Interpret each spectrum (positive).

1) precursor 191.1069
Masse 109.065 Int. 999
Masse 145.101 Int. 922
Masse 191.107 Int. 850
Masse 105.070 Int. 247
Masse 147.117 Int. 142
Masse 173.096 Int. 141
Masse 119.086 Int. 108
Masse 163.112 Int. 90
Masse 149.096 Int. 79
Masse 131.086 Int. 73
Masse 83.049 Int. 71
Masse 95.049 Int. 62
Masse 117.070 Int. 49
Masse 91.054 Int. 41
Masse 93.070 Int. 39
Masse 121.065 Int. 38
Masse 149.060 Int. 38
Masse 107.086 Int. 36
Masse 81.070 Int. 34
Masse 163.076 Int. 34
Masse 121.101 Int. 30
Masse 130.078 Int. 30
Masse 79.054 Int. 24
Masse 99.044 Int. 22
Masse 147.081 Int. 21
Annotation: Ion formula C12H15O2+; adduct and structure open. Eluted at 6.1 min.
Peak assignments: m/z 191.107 C12H15O2+ (precursor); m/z 173.096 C12H13O+; m/z 163.112 C11H15O+; m/z 147.117 C11H15+; m/z 131.086 C10H11+; m/z 119.086 C9H11+; m/z 117.070 C9H9+; m/z 109.065 C7H9O+; m/z 105.070 C8H9+; m/z 95.049 C6H7O+; m/z 91.054 C7H7+; m/z 83.049 C5H7O+

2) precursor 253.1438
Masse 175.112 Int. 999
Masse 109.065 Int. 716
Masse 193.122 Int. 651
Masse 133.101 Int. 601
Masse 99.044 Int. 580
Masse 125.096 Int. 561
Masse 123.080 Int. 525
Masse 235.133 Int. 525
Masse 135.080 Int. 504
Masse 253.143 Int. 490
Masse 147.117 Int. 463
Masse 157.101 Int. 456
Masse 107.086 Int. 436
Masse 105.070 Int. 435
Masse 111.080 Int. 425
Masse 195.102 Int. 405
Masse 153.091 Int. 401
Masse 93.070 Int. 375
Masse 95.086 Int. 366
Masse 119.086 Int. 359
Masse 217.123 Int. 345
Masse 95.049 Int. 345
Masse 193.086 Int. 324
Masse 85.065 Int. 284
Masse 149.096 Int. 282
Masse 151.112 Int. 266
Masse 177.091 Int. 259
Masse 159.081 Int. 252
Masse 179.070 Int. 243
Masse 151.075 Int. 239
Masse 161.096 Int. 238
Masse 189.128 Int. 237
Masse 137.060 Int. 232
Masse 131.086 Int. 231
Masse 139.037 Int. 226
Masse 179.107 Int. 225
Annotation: Ion formula C14H21O4+; adduct and structure open. Eluted at 6.1 min.
Peak assignments: m/z 253.143 C14H21O4+ (precursor); m/z 235.133 C14H19O3+; m/z 217.123 C14H17O2+; m/z 195.102 C11H15O3+; m/z 193.122 C12H17O2+; m/z 193.086 C11H13O3+; m/z 189.128 C13H17O+; m/z 179.107 C11H15O2+; m/z 179.070 C10H11O3+; m/z 177.091 C11H13O2+; m/z 175.112 C12H15O+; m/z 161.096 C11H13O+; m/z 159.081 C11H11O+; m/z 157.101 C12H13+; m/z 153.091 C9H13O2+; m/z 151.112 C10H15O+; m/z 151.075 C9H11O2+; m/z 147.117 C11H15+; m/z 137.060 C8H9O2+; m/z 131.086 C10H11+; m/z 125.096 C8H13O+; m/z 119.086 C9H11+; m/z 111.080 C7H11O+; m/z 109.065 C7H9O+; m/z 107.086 C8H11+; m/z 105.070 C8H9+; m/z 99.044 C5H7O2+; m/z 95.086 C7H11+; m/z 95.049 C6H7O+; m/z 93.070 C7H9+; m/z 85.065 C5H9O+

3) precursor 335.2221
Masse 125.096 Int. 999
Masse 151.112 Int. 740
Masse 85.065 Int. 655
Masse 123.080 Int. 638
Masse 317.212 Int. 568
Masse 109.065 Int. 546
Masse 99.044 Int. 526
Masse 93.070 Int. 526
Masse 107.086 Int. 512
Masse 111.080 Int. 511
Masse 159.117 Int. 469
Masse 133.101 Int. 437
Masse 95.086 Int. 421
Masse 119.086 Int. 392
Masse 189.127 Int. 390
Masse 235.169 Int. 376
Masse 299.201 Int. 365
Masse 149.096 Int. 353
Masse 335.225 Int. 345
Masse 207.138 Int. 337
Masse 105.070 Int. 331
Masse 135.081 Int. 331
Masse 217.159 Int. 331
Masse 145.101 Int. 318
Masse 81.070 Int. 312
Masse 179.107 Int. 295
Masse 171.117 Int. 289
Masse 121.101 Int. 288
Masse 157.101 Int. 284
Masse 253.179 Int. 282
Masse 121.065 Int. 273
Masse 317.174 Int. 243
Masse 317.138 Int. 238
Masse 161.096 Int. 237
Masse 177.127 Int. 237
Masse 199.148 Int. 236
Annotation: Ion formula C20H31O4+; adduct and structure open. Eluted at 6.1 min.
Peak assignments: m/z 335.225 C20H31O4+ (precursor); m/z 317.212 C20H29O3+; m/z 299.201 C20H27O2+; m/z 253.179 C15H25O3+; m/z 235.169 C15H23O2+; m/z 217.159 C15H21O+; m/z 207.138 C13H19O2+; m/z 199.148 C15H19+; m/z 189.127 C13H17O+; m/z 179.107 C11H15O2+; m/z 177.127 C12H17O+; m/z 171.117 C13H15+; m/z 161.096 C11H13O+; m/z 159.117 C12H15+; m/z 157.101 C12H13+; m/z 151.112 C10H15O+; m/z 125.096 C8H13O+; m/z 119.086 C9H11+; m/z 111.080 C7H11O+; m/z 109.065 C7H9O+; m/z 107.086 C8H11+; m/z 105.070 C8H9+; m/z 99.044 C5H7O2+; m/z 95.086 C7H11+; m/z 93.070 C7H9+; m/z 85.065 C5H9O+; m/z 81.070 C6H9+

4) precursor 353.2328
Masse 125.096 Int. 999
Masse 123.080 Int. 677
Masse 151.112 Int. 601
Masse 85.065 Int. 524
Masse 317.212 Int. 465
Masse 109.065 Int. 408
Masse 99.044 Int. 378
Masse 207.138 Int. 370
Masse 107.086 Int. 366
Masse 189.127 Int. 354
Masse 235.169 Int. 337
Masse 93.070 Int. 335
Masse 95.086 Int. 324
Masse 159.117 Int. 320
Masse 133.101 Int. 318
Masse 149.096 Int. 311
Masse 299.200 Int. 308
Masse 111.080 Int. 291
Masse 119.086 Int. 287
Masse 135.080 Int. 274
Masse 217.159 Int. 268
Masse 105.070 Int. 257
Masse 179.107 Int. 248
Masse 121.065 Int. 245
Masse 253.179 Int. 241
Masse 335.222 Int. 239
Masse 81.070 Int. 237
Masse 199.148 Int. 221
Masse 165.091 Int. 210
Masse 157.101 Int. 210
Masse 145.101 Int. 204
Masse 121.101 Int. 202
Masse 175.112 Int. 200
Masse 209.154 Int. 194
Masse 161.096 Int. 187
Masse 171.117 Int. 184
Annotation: Likely formula C20H32O5 ([M+H]+, ion C20H33O5+). Eluted at 6.1 min.
Peak assignments: m/z 335.222 C20H31O4+; m/z 317.212 C20H29O3+; m/z 299.200 C20H27O2+; m/z 253.179 C15H25O3+; m/z 235.169 C15H23O2+; m/z 217.159 C15H21O+; m/z 209.154 C13H21O2+; m/z 207.138 C13H19O2+; m/z 189.127 C13H17O+; m/z 179.107 C11H15O2+; m/z 175.112 C12H15O+; m/z 171.117 C13H15+; m/z 161.096 C11H13O+; m/z 159.117 C12H15+; m/z 157.101 C12H13+; m/z 151.112 C10H15O+; m/z 125.096 C8H13O+; m/z 119.086 C9H11+; m/z 111.080 C7H11O+; m/z 109.065 C7H9O+; m/z 107.086 C8H11+; m/z 105.070 C8H9+; m/z 99.044 C5H7O2+; m/z 95.086 C7H11+; m/z 93.070 C7H9+; m/z 85.065 C5H9O+; m/z 81.070 C6H9+

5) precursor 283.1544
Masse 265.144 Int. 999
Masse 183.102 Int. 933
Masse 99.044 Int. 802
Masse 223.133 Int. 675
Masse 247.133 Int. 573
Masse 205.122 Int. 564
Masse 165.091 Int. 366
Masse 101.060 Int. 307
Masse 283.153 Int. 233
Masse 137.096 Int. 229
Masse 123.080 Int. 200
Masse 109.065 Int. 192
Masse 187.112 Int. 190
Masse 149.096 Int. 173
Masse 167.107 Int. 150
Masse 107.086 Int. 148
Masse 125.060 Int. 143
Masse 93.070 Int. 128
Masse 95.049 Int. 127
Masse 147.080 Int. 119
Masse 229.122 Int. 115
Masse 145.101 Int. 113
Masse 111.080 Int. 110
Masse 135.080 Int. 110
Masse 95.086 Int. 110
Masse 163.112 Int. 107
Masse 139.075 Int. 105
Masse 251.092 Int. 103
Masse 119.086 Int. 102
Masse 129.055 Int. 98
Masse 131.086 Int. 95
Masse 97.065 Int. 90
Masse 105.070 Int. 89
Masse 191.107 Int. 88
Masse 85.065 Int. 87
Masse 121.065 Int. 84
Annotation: Ion formula C15H23O5+; adduct and structure open. Eluted at 6.1 min.
Peak assignments: m/z 283.153 C15H23O5+ (precursor); m/z 265.144 C15H21O4+; m/z 247.133 C15H19O3+; m/z 229.122 C15H17O2+; m/z 223.133 C13H19O3+; m/z 205.122 C13H17O2+; m/z 191.107 C12H15O2+; m/z 187.112 C13H15O+; m/z 183.102 C10H15O3+; m/z 167.107 C10H15O2+; m/z 163.112 C11H15O+; m/z 147.080 C10H11O+; m/z 139.075 C8H11O2+; m/z 137.096 C9H13O+; m/z 131.086 C10H11+; m/z 129.055 C6H9O3+; m/z 119.086 C9H11+; m/z 111.080 C7H11O+; m/z 109.065 C7H9O+; m/z 107.086 C8H11+; m/z 105.070 C8H9+; m/z 101.060 C5H9O2+; m/z 99.044 C5H7O2+; m/z 97.065 C6H9O+; m/z 95.086 C7H11+; m/z 95.049 C6H7O+; m/z 93.070 C7H9+; m/z 85.065 C5H9O+

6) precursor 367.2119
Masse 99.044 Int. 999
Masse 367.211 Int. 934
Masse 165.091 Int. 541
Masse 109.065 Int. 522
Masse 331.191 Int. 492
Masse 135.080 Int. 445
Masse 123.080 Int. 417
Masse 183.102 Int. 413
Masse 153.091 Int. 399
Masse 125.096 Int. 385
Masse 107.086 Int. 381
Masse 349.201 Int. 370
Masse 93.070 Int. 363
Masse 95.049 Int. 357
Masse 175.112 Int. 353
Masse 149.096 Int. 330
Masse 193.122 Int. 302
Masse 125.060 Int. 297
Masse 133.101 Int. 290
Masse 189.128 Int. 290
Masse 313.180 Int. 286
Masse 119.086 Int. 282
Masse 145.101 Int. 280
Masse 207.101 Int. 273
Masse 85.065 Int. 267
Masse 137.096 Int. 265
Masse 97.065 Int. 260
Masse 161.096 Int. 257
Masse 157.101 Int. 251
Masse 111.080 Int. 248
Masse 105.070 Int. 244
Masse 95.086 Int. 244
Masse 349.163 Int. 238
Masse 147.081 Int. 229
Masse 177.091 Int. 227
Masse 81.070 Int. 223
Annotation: Ion formula C20H31O6+; adduct and structure open. Eluted at 6.1 min.
Peak assignments: m/z 367.211 C20H31O6+ (precursor); m/z 349.201 C20H29O5+; m/z 331.191 C20H27O4+; m/z 313.180 C20H25O3+; m/z 207.101 C12H15O3+; m/z 193.122 C12H17O2+; m/z 189.128 C13H17O+; m/z 183.102 C10H15O3+; m/z 177.091 C11H13O2+; m/z 175.112 C12H15O+; m/z 161.096 C11H13O+; m/z 157.101 C12H13+; m/z 153.091 C9H13O2+; m/z 147.081 C10H11O+; m/z 137.096 C9H13O+; m/z 125.096 C8H13O+; m/z 119.086 C9H11+; m/z 111.080 C7H11O+; m/z 109.065 C7H9O+; m/z 107.086 C8H11+; m/z 105.070 C8H9+; m/z 99.044 C5H7O2+; m/z 97.065 C6H9O+; m/z 95.086 C7H11+; m/z 95.049 C6H7O+; m/z 93.070 C7H9+; m/z 85.065 C5H9O+; m/z 81.070 C6H9+

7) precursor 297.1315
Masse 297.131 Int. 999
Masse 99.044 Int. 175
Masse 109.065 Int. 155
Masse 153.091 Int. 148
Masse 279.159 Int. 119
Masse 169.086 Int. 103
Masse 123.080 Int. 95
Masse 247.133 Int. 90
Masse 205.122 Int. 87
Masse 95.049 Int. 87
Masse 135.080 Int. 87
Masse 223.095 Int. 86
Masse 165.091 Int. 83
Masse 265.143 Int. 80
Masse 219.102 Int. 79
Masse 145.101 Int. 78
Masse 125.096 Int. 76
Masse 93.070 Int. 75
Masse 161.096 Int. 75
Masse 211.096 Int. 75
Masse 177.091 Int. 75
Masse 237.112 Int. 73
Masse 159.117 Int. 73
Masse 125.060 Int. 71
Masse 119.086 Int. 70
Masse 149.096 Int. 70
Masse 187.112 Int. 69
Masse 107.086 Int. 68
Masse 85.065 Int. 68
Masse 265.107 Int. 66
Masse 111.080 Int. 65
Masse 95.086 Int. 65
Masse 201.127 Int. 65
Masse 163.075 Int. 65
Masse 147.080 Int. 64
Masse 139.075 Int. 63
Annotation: Ion formula C13H22NaO6+; adduct and structure open. This ion alone may not settle the call. Eluted at 6.1 min.
Peak assignments: m/z 297.131 C13H22NaO6+ (precursor); m/z 237.112 C13H17O4+; m/z 223.095 C10H16NaO4+; m/z 219.102 C13H15O3+; m/z 211.096 C11H15O4+; m/z 205.122 C13H17O2+; m/z 177.091 C11H13O2+; m/z 169.086 C9H13O3+; m/z 163.075 C10H11O2+; m/z 161.096 C11H13O+; m/z 159.117 C12H15+; m/z 153.091 C9H13O2+; m/z 147.080 C10H11O+; m/z 139.075 C8H11O2+; m/z 125.096 C8H13O+; m/z 119.086 C9H11+; m/z 111.080 C7H11O+; m/z 109.065 C7H9O+; m/z 107.086 C8H11+; m/z 99.044 C5H7O2+; m/z 95.086 C7H11+; m/z 95.049 C6H7O+; m/z 93.070 C7H9+; m/z 85.065 C5H9O+

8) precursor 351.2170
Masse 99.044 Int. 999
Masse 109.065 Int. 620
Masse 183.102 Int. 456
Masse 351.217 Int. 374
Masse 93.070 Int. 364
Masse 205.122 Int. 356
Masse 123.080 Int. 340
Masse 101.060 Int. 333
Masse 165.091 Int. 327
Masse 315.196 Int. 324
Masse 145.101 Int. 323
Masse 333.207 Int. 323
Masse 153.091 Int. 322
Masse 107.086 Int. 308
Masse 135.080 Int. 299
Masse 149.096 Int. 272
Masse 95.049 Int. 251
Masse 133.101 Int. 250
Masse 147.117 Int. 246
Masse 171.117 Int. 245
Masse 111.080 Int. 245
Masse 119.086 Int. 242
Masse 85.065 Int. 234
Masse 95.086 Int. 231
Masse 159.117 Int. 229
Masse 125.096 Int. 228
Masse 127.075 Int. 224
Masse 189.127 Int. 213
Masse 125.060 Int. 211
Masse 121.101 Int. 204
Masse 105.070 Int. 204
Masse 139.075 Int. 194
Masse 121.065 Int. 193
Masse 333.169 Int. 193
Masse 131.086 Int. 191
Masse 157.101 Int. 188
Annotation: Ion formula C20H31O5+; adduct and structure open. Eluted at 6.2 min.
Peak assignments: m/z 351.217 C20H31O5+ (precursor); m/z 333.207 C20H29O4+; m/z 315.196 C20H27O3+; m/z 205.122 C13H17O2+; m/z 189.127 C13H17O+; m/z 183.102 C10H15O3+; m/z 171.117 C13H15+; m/z 159.117 C12H15+; m/z 157.101 C12H13+; m/z 153.091 C9H13O2+; m/z 147.117 C11H15+; m/z 139.075 C8H11O2+; m/z 131.086 C10H11+; m/z 127.075 C7H11O2+; m/z 125.096 C8H13O+; m/z 119.086 C9H11+; m/z 111.080 C7H11O+; m/z 109.065 C7H9O+; m/z 107.086 C8H11+; m/z 105.070 C8H9+; m/z 101.060 C5H9O2+; m/z 99.044 C5H7O2+; m/z 95.086 C7H11+; m/z 95.049 C6H7O+; m/z 93.070 C7H9+; m/z 85.065 C5H9O+

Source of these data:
Source given for the study: environmental samples
Instrument: Q Exactive
Preparation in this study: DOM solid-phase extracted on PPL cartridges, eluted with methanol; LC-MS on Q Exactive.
Run details: setting: water depth 150 m; extract: PPL solid-phase extraction, methanol; material: seawater dissolved organic matter (PPL extract)
Data set: DOM - Patagonia Fjord
